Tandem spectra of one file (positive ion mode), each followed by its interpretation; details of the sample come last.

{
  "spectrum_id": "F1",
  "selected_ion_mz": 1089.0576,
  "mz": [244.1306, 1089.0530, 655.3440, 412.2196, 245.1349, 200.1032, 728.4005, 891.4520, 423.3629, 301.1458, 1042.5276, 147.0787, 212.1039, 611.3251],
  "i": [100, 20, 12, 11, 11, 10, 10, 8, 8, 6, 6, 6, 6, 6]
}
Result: Unknown. RT 287 s.

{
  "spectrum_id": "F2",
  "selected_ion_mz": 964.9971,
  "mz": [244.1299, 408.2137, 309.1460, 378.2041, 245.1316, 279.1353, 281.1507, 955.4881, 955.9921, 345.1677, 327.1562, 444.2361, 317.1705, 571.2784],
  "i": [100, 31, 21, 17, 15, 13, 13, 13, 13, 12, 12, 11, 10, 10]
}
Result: No annotation. RT 271 s.

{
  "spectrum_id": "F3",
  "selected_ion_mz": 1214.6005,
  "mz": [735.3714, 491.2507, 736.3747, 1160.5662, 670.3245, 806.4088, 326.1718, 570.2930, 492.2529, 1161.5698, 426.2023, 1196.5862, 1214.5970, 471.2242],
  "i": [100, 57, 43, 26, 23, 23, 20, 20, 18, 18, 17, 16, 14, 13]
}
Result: Unassigned. RT 300 s.

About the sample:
Source given for the study: food metagenome
Instrument: maXis
Preparation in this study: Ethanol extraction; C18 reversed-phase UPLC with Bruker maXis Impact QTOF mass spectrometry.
Extract: ethanol
Material: food
Method: C18 RP-UPLC, Bruker maXis Impact QTOF
Dataset: ONR - Human Diet - QTOF
Keywords: food
Accession: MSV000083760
